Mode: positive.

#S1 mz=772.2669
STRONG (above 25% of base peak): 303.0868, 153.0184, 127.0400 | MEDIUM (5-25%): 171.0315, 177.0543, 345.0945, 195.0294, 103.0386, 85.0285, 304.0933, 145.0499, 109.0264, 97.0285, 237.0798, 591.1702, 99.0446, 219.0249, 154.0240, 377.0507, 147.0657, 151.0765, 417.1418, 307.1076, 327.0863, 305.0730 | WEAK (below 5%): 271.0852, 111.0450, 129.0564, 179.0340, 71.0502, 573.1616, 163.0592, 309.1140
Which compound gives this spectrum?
Composition C34H46NO19+; not identified further. Retention 2.4 min.
Annotated peaks: 71.0502 C4H7O+; 85.0285 C4H5O2+; 97.0285 C5H5O2+; 99.0446 C5H7O2+; 103.0386 C4H7O3+; 111.0450 C6H7O2+; 127.0400 C6H7O3+; 129.0564 C6H9O3+; 145.0499 C6H9O4+; 147.0657 C6H11O4+; 151.0765 C9H11O2+; 153.0184 C7H5O4+; 163.0592 C6H11O5+; 177.0543 C10H9O3+; 179.0340 C9H7O4+; 195.0294 C9H7O5+; 303.0868 C16H15O6+; 305.0730 C8H17O12+; 309.1140 C19H17O4+; 327.0863 C18H15O6+; 377.0507 C17H13O10+; 417.1418 C18H25O11+; 573.1616 C21H33O18+; 591.1702 C28H31O14+

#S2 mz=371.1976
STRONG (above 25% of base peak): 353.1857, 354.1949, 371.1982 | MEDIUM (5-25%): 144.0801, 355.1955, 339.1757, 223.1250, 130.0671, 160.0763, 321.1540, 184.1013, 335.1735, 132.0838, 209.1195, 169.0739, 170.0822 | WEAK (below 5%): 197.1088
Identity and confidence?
C21H27N2O4+; most likely C21H26N2O4 as [M+H]+. No structure assigned. Retention 2.0 min.
Chance of each structure for C21H26N2O4 [M+H]+: Yohimbine beta-N-oxide, COC(=O)C1C(O)CCC2C[N+]3([O-])CCc4c([nH]c5ccccc45)C3CC21, p=0.25; other, p=0.75
Annotated peaks: 130.0671 C9H8N+; 144.0801 C10H10N+; 160.0763 C10H10NO+; 170.0822 C8H12NO3+; 197.1088 C13H13N2+; 223.1250 C15H15N2+; 335.1735 C21H23N2O2+ (loss of 2 H2O); 353.1857 C21H25N2O3+ (loss of H2O); 371.1982 C21H27N2O4+ precursor

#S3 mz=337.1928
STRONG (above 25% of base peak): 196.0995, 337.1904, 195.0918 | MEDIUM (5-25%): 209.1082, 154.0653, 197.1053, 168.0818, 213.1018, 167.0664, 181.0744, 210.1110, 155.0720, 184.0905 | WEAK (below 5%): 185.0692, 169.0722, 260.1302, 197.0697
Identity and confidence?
Composition C21H25N2O2+; not identified further. Retention 2.5 min.
Annotated peaks: 154.0653 C11H8N+; 168.0818 C12H10N+; 181.0744 C12H9N2+; 185.0692 C11H9N2O+; 195.0918 C13H11N2+; 197.0697 C12H9N2O+; 209.1082 C14H13N2+; 213.1018 C13H13N2O+; 337.1904 C21H25N2O2+ precursor

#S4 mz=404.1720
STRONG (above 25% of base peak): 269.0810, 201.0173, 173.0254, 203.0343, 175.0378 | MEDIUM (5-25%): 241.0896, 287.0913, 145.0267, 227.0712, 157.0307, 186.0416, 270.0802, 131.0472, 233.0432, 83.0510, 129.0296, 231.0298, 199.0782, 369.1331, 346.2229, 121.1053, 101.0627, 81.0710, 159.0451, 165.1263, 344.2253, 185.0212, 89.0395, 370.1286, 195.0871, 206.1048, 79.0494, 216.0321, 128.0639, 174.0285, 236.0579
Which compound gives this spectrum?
Composition C21H26NO7+; not identified further. Class: Coumarins and derivatives. Retention 3.3 min.
Annotated peaks: 81.0710 C6H9+; 83.0510 C5H7O+; 89.0395 C7H5+; 145.0267 C9H5O2+; 159.0451 C10H7O2+; 165.1263 C11H17O+; 175.0378 C10H7O3+; 186.0416 C7H8NO5+; 195.0871 C7H15O6+; 203.0343 C11H7O4+; 206.1048 C8H16NO5+; 227.0712 C14H11O3+; 231.0298 C12H7O5+; 233.0432 C12H9O5+; 236.0579 C11H10NO5+; 269.0810 C16H13O4+; 287.0913 C16H15O5+; 369.1331 C21H21O6+ (loss of H2O + NH3); 370.1286 C20H20NO6+ (loss of CH6O)

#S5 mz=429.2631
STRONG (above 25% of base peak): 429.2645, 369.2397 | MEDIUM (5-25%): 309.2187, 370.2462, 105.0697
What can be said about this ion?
C24H38NaO5+; most likely C24H38O5 as [M+Na]+. No structure assigned. Retention 4.1 min.
Annotated peaks: 105.0697 C8H9+; 369.2397 C22H34NaO3+ (loss of C2H4O2); 429.2645 C24H38NaO5+ precursor

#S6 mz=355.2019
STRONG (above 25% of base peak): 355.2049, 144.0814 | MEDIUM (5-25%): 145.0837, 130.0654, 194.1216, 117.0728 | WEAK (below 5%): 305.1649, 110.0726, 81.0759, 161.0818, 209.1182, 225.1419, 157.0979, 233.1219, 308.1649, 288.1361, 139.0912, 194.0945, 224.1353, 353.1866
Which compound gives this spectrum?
Composition C21H27N2O3+; not identified further. Retention 1.9 min.
Annotated peaks: 130.0654 C9H8N+; 144.0814 C10H10N+; 157.0979 C7H13N2O2+; 209.1182 C12H17O3+; 288.1361 C20H18NO+ (loss of CH9NO2); 305.1649 C20H21N2O+ (loss of CH6O2); 308.1649 C20H22NO2+ (loss of CH5NO); 355.2049 C21H27N2O3+ precursor

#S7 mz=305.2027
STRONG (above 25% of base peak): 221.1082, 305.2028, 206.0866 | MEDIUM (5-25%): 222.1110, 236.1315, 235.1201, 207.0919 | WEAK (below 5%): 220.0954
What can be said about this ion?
Composition C21H25N2+; not identified further. Retention 3.1 min.
Annotated peaks: 221.1082 C15H13N2+ (loss of C6H12); 305.2028 C21H25N2+ precursor

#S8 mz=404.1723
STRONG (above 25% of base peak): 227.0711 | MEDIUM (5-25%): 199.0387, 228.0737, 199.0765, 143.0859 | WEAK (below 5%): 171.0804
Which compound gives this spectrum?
C21H26NO7+; most likely C21H22O7 as [M+NH4]+. No structure assigned. Class: Coumarins and derivatives. Retention 3.8 min.
Chance of each structure for C21H22O7 [M+NH4]+: Peucenidin, CC(=O)OC1c2c(ccc3ccc(=O)oc23)OC1C(C)(C)OC(=O)C=C(C)C, p=0.21; Isoedultin, CC=C(C)C(=O)OC(C)(C)C1Oc2ccc3ccc(=O)oc3c2C1OC(C)=O, p=0.10; CC(=O)OC1(C(C)(C)OC(=O)C=C(C)C)COc2ccc3ccc(=O)oc3c21, p=0.07; Edultin, CC=C(C)C(=O)OC1c2c(ccc3ccc(=O)oc23)OC1C(C)(C)OC(C)=O, p=0.07; CC=C(C)C(=O)OC1C(OC(C)=O)c2c(ccc3ccc(=O)oc23)OC1(C)C, p=0.04; other, p=0.51
Annotated peaks: 143.0859 C11H11+; 171.0804 C12H11O+; 199.0387 C12H7O3+; 199.0765 C13H11O2+; 227.0711 C14H11O3+

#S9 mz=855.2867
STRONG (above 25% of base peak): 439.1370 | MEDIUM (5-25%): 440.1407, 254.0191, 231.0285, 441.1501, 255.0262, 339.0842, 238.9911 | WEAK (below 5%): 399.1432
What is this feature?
Composition C44H48NaO16+; not identified further. Class: Coumarins and derivatives. Retention 3.4 min.
Annotated peaks: 238.9911 C2H7O13+

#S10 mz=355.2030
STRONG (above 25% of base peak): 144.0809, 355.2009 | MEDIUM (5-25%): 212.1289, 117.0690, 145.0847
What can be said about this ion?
Composition C21H27N2O3+; not identified further. Retention 2.3 min.
Annotated peaks: 117.0690 C9H9+; 144.0809 C10H10N+; 212.1289 C11H18NO3+; 355.2009 C21H27N2O3+ precursor

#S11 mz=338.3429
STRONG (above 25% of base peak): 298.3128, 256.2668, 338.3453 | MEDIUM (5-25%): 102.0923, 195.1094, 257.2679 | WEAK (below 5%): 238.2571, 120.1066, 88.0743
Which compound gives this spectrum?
Composition C22H44NO+; not identified further. Retention 5.2 min.
Chance of each structure for C22H43NO [M+H]+: N-cyclohexylhexadecanamide, CCCCCCCCCCCCCCCC(=O)NC1CCCCC1, p=0.31; other, p=0.69
Annotated peaks: 88.0743 C4H10NO+; 102.0923 C5H12NO+; 256.2668 C16H34NO+ (loss of C6H10); 298.3128 C19H40NO+ (loss of C3H4); 338.3453 C22H44NO+ precursor

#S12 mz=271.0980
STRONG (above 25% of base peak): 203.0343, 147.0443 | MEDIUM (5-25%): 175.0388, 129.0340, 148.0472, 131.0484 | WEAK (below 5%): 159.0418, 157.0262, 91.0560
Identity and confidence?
Composition C16H15O4+; not identified further. Class: Coumarins and derivatives. Retention 3.5 min.
Annotated peaks: 91.0560 C7H7+; 129.0340 C9H5O+; 131.0484 C9H7O+; 147.0443 C9H7O2+; 175.0388 C10H7O3+ (loss of C6H8O); 203.0343 C11H7O4+ (loss of C5H8)

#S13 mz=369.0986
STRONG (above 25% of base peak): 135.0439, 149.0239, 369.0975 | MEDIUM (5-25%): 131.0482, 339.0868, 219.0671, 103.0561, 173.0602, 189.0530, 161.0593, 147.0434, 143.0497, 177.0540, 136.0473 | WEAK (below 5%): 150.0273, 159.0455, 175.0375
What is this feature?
C20H17O7+; most likely C20H16O7 as [M+H]+. No structure assigned. Retention 3.4 min.
Chance of each structure: Gmelanone, O=C1C2COC1(c1ccc3c(c1)OCO3)COC2c1ccc2c(c1)OCO2 as [M+H]+, p=0.11; Arboreol, OC1(c2ccc3c(c2)OCO3)OCC2C(c3ccc4c(c3)OCO4)OCC21O as [M+H-H2O]+, p=0.06; other, p=0.83
Annotated peaks: 103.0561 C8H7+; 131.0482 C9H7O+; 135.0439 C8H7O2+; 143.0497 C10H7O+; 147.0434 C9H7O2+; 149.0239 C8H5O3+; 159.0455 C10H7O2+; 161.0593 C10H9O2+; 173.0602 C11H9O2+; 175.0375 C10H7O3+; 177.0540 C10H9O3+; 189.0530 C11H9O3+; 219.0671 C12H11O4+; 339.0868 C19H15O6+ (loss of CH2O); 369.0975 C20H17O7+ precursor

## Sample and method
Instrument: Maxis II HD Bruker q-TOF
Preparation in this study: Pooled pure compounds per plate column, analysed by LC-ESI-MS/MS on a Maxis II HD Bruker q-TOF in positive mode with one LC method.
This injection: run type: standard; material: methyl 18-hydroxy-1,3,11,12,14,15,16,17,18,19,20,21-dodecahydroyohimban-19-carboxylate
Dataset: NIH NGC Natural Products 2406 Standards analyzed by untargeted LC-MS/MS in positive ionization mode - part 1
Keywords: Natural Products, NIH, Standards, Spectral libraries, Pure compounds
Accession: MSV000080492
